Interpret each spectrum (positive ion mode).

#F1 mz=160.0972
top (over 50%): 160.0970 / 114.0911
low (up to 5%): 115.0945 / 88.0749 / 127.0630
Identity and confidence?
Ion C7H14NO3+, likely [M+H]+ of C7H13NO3; structure open. Confidence 0.99. RT 0.7 min.
Chance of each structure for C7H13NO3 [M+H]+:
Betonicine, C[N+]1(C)CC(O)CC1C(=O)[O-] 0.26
1-ethyl-4-hydroxypyrrolidine-2-carboxylic acid, CCN1CC(O)CC1C(=O)O 0.06
4-hydroxy-1-methylpiperidine-2-carboxylic acid, CN1CCC(O)CC1C(=O)O 0.03
other 0.65
Fragment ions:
160.0970 C7H14NO3+ precursor
114.0911 C6H12NO+ loss of CH2O2
88.0749 C4H10NO+ loss of C3H4O2

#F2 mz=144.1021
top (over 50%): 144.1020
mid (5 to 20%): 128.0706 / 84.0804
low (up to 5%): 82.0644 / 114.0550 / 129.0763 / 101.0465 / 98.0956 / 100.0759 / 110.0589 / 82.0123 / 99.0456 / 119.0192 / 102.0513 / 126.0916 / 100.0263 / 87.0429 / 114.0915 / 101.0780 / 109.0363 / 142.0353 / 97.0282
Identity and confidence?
The ion is C7H14NO2+. May be an in-source fragment. Confidence 1.00. RT 0.7 min.
Fragment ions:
144.1020 C7H14NO2+ precursor
128.0706 C6H10NO2+ loss of CH4
126.0916 C7H12NO+ loss of H2O
114.0915 C6H12NO+ loss of CH2O
114.0550 C5H8NO2+ loss of C2H6
100.0759 C5H10NO+ loss of C2H4O
98.0956 C6H12N+ loss of CH2O2
84.0804 C5H10N+ loss of C2H4O2
82.0644 C5H8N+ loss of C2H6O2

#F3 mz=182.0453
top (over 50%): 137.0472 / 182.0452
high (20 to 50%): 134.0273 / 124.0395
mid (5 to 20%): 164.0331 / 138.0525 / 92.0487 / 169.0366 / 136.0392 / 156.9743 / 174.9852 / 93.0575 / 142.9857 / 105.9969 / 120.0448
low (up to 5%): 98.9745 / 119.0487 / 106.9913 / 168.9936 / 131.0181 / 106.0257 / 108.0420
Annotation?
Ion C8H8NO4+, likely [M+H]+ of C8H7NO4; structure open. Confidence 0.96. RT 0.7 min.
Chance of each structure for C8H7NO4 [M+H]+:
1-carboxymethylpyridinium-3-carboxylate, O=C(O)C[n+]1cccc(C(=O)[O-])c1 0.07
2-pyridin-3-ylpropanedioic acid, O=C(O)C(C(=O)O)c1cccnc1 0.03
other 0.90
Fragment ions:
182.0452 C8H8NO4+ precursor
169.0366 C7H7NO4+•
137.0472 C7H7NO2+•
136.0392 C7H6NO2+ loss of CH2O2
124.0395 C6H6NO2+ loss of C2H2O2
120.0448 C7H6NO+ loss of CH2O3
92.0487 C6H6N+ loss of C2H2O4

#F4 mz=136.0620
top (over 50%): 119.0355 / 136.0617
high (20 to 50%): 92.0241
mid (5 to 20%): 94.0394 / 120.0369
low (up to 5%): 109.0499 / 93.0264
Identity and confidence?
The ion is C5H6N5+. Likely class: Imidazopyrimidines. Confidence 1.00. RT 0.9 min.
Fragment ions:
136.0617 C5H6N5+ precursor
119.0355 C5H3N4+ loss of NH3
94.0394 C4H4N3+ loss of CH2N2
92.0241 C4H2N3+ loss of CH4N2

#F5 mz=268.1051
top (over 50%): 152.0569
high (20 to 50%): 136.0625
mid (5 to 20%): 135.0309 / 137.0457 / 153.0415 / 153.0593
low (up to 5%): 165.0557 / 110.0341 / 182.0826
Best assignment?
Ion C10H14N5O4+, likely [M+H]+ of C10H13N5O4; structure open. Likely class: Purine nucleosides. Confidence 0.95. RT 1.3 min.
Chance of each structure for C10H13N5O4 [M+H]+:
2'-Deoxyguanosine, N=c1nc(O)c2ncn(C3CC(O)C(CO)O3)c2[nH]1 0.14
other 0.86
Fragment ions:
153.0415 C5H5N4O2+
152.0569 C5H6N5O+
137.0457 C5H5N4O+
136.0625 C5H6N5+
135.0309 C5H3N4O+
110.0341 C4H4N3O+

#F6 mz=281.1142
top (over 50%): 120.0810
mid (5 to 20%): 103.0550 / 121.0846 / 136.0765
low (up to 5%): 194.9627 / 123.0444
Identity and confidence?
Ion C13H17N2O5+, likely [M+H]+ of C13H16N2O5; structure open. Likely class: Carboxylic acids and derivatives. Confidence 0.98. RT 1.6 min.
Chance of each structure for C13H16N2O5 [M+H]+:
H-phe-asp-oh, NC(Cc1ccccc1)C(=O)NC(CC(=O)O)C(=O)O 0.23
Asp-Phe, NC(CC(=O)O)C(=O)NC(Cc1ccccc1)C(=O)O 0.04
CC(NC(=O)NC(Cc1ccccc1)C(=O)O)C(=O)O (in silico) 0.03
other 0.70
Fragment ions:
136.0765 C8H10NO+
120.0810 C8H10N+
103.0550 C8H7+

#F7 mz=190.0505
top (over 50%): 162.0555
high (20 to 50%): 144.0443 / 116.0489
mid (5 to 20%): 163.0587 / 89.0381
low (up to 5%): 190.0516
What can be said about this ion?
[M+H]+ of Kynurenic acid (C10H7NO3); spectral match. O=C(O)c1cc(=O)c2ccccc2[nH]1 Alternative with the same formula: 1-oxo-1,2-dihydroisoquinoline-3-carboxylic acid (O=C(O)c1cc2ccccc2c(=O)[nH]1). (Organoheterocyclic compounds / Quinolines and derivatives). RT 3.6 min.
Fragment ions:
190.0516 C10H8NO3+ precursor
162.0555 C9H8NO2+ loss of CO
144.0443 C9H6NO+ loss of CH2O2
116.0489 C8H6N+ loss of C2H2O3
89.0381 C7H5+

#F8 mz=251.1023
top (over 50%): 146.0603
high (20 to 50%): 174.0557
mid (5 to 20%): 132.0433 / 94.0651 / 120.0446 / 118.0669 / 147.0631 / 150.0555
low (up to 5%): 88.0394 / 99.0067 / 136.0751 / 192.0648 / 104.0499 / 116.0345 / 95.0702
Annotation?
Level 3: C12H14N2O4 | [M+H]+ | CC(=O)NC(CC(=O)c1ccccc1N)C(=O)O or isomer. RT 4.1 min.
Fragment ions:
192.0648 C10H10NO3+ loss of C2H5NO
174.0557 C10H8NO2+ loss of C2H7NO2
150.0555 C8H8NO2+
146.0603 C9H8NO+
136.0751 C8H10NO+
132.0433 C8H6NO+
120.0446 C7H6NO+
116.0345 C4H6NO3+
104.0499 C7H6N+
99.0067 C4H3O3+
94.0651 C6H8N+
88.0394 C3H6NO2+

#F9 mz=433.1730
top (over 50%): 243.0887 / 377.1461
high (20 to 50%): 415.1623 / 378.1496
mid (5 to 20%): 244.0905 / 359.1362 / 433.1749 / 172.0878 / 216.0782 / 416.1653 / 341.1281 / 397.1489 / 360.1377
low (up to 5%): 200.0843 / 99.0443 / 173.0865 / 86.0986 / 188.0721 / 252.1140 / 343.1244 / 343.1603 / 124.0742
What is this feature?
Ion C20H25N4O7+, likely [M+H]+ of C20H24N4O7; structure open. Likely class: Pteridines and derivatives. Confidence 0.98. RT 4.4 min.
Chance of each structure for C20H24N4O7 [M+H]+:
CCC(=O)OC(Cn1c2nc(=O)[nH]c(=O)c-2nc2cc(C)c(C)cc21)C(O)C(O)CO 0.12
CCC(=O)OCC(O)C(O)C(O)Cn1c2nc(=O)[nH]c(=O)c-2nc2cc(C)c(C)cc21 (in silico) 0.05
CCC(=O)n1c(=O)nc2n(CC(O)C(O)C(O)CO)c3cc(C)c(C)cc3nc-2c1=O (in silico) 0.03
other 0.80
Fragment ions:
433.1749 C20H25N4O7+ precursor
415.1623 C20H23N4O6+ loss of H2O
397.1489 C20H21N4O5+ loss of 2 H2O
377.1461 C17H21N4O6+ loss of C3H4O

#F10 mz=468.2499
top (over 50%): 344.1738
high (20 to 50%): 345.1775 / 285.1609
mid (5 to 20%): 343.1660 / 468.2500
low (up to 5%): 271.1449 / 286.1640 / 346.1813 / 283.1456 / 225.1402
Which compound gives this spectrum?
The ion is C26H34N3O5+. May be an in-source fragment. Confidence 0.92. RT 4.5 min.
Fragment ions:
344.1738 C19H24N2O4+•
343.1660 C19H23N2O4+
285.1609 C17H21N2O2+
271.1449 C16H19N2O2+

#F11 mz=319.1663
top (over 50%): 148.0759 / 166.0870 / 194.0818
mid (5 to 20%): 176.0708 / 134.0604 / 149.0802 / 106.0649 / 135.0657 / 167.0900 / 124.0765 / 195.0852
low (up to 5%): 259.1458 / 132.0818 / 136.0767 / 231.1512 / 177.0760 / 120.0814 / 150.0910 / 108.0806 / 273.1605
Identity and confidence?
Ion C17H23N2O4+, likely [M+H]+ of C17H22N2O4; structure open. Confidence 0.88. RT 4.6 min.
Fragment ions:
194.0818 C10H12NO3+
176.0708 C10H10NO2+
166.0870 C9H12NO2+
148.0759 C9H10NO+
135.0657 C5H11O4+
134.0604 C8H8NO+
124.0765 C7H10NO+
106.0649 C7H8N+

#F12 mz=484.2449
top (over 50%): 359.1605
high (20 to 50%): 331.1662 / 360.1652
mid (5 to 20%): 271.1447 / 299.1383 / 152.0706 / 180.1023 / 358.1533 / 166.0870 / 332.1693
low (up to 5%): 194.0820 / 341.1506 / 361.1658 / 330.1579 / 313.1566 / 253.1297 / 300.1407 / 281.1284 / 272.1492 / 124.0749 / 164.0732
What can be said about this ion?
Ion C26H34N3O6+, likely [M+H]+ of C26H33N3O6; structure open. Likely class: Tetrapyrroles and derivatives. Confidence 0.93. RT 5.0 min.
Fragment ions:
359.1605 C19H23N2O5+
331.1662 C18H23N2O4+
299.1383 C17H19N2O3+
271.1447 C16H19N2O2+
194.0820 C10H12NO3+
180.1023 C10H14NO2+
166.0870 C9H12NO2+
152.0706 C8H10NO2+

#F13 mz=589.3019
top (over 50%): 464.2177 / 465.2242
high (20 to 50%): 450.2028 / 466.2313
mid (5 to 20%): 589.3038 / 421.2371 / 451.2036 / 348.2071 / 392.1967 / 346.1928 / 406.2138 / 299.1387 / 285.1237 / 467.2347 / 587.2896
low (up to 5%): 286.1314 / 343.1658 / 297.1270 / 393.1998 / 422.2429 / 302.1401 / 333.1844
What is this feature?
Ion C33H41N4O6+, likely [M+H]+ of C33H40N4O6; structure open. Likely class: Tetrapyrroles and derivatives. Confidence 0.97. RT 5.0 min.
Chance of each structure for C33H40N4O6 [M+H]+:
CC=C1C(=CC2=NC(=Cc3[nH]c(CC4NC(=O)C(CC)=C4C)c(C)c3CCC(=O)O)C(CCC(=O)O)=C2C)NC(=O)C1C (in silico) 0.13
other 0.87
Fragment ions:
589.3038 C33H41N4O6+ precursor
466.2313 C26H32N3O5+
465.2242 C28H33O6+
464.2177 C26H30N3O5+
450.2028 C25H28N3O5+
392.1967 C23H26N3O3+
348.2071 C22H26N3O+
343.1658 C19H23N2O4+
299.1387 C17H19N2O3+
297.1270 C22H17O+
285.1237 C16H17N2O3+

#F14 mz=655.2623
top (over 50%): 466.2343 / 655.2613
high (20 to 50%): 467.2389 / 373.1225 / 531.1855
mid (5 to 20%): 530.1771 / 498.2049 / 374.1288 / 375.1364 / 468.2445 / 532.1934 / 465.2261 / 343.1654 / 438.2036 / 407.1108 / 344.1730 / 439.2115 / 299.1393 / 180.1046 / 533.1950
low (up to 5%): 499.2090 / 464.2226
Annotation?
Formula only (level 4): C35H37F3N2O7, [M+H]+. RT 5.1 min.
Fragment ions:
655.2613 C35H38F3N2O7+ precursor
530.1771 C28H27F3NO6+

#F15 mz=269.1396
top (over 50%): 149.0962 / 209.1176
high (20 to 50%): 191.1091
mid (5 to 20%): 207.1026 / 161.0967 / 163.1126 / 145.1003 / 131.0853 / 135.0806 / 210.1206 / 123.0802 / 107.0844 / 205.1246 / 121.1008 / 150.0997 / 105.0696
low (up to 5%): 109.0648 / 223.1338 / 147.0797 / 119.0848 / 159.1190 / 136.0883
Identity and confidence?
Ion C14H21O5+, likely [M+H]+ of C14H20O5; structure open. Confidence 0.96. RT 5.2 min.
Chance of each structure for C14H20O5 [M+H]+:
3,4-dimethyl-5-carboxyethyl-2-furanpentanoic acid, Cc1c(CCCCC(=O)O)oc(CCC(=O)O)c1C 0.38
CC(=O)C1CCC(C)C2CCC3(C)OOC12C(=O)O3 0.10
2-[2-(carboxymethyl)-5-hydroxy-2-adamantyl]acetic acid, O=C(O)CC1(CC(=O)O)C2CC3CC1CC(O)(C3)C2 0.05
CC1CCC2CC(=O)OC3OC4(C)CCC1C23OO4 0.04
other 0.43
Fragment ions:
223.1338 C13H19O3+ loss of CH2O2
209.1176 C12H17O3+ loss of C2H4O2
207.1026 C12H15O3+ loss of C2H6O2
163.1126 C11H15O+
161.0967 C11H13O+
149.0962 C10H13O+
147.0797 C10H11O+
145.1003 C11H13+
135.0806 C9H11O+
131.0853 C10H11+
123.0802 C8H11O+
121.1008 C9H13+
119.0848 C9H11+
109.0648 C7H9O+
105.0696 C8H9+

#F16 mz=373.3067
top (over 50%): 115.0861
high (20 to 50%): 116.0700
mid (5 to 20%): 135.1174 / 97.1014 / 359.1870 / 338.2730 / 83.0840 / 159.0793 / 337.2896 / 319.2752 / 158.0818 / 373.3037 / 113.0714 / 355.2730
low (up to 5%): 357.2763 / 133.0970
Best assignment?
Ion C20H41N2O4+, likely [M+H]+ of C20H40N2O4; structure open. Confidence 0.97. RT 5.5 min.
Chance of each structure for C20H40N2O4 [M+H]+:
CCCCCCCCCCCCC(O)CC(=O)NC(CCCN)C(=O)O (in silico) 0.18
other 0.82
Fragment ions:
373.3037 C20H41N2O4+ precursor
357.2763 C19H37N2O4+ loss of CH4
319.2752 C20H35N2O+ loss of 3 H2O
158.0818 C7H12NO3+
135.1174 C10H15+
133.0970 C5H13N2O2+
116.0700 C5H10NO2+
115.0861 C5H11N2O+
113.0714 C5H9N2O+
97.1014 C7H13+

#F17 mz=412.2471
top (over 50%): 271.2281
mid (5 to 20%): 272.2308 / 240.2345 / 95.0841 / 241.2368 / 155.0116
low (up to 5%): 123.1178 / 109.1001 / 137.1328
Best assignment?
Lipid: LPE 13:0 (C18H38NO7P, [M+H]+). Branching and the place of the chain on the backbone are not determined. RT 5.7 min.
Fragment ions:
271.2281 C16H31O3+

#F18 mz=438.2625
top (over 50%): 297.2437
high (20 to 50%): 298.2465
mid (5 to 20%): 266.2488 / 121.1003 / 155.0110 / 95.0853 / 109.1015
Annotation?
Level 3: LPE 15:1 | C20H40NO7P | [M+H]+. RT 5.9 min.
Fragment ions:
297.2437 C18H33O3+
266.2488 C17H32NO+
155.0110 C3H8O5P+
121.1003 C9H13+
109.1015 C8H13+
95.0853 C7H11+

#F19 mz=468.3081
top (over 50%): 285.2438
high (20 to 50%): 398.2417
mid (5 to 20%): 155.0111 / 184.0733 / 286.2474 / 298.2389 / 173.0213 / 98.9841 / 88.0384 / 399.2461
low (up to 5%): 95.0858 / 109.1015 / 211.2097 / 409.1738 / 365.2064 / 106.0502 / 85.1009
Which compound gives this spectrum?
The ion is C22H47NO7P+. Likely class: Glycerophospholipids. Confidence 0.93. RT 6.1 min.
Fragment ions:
298.2389 C17H32NO3+
285.2438 C17H33O3+
184.0733 C5H15NO4P+
173.0213 C3H10O6P+
155.0111 C3H8O5P+
109.1015 C8H13+
98.9841 H4O4P+
95.0858 C7H11+
88.0384 C3H6NO2+

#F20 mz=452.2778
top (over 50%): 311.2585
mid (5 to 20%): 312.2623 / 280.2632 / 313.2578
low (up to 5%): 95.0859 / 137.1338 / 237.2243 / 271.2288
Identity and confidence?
[M+H]+ of LPE 16:1, C21H42NO7P (rule-based lipid annotation). RT 6.2 min.
Fragment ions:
311.2585 C19H35O3+
280.2632 C18H34NO+
95.0859 C7H11+

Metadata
Organism or sample type: Kyphosus vaigiensis
Mass spectrometer: maXis
Preparation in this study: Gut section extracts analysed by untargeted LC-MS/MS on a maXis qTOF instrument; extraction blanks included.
This injection: material: hindgut; treatment: mixed Sargassum and Gracilaria diet; setting: farmed
Title: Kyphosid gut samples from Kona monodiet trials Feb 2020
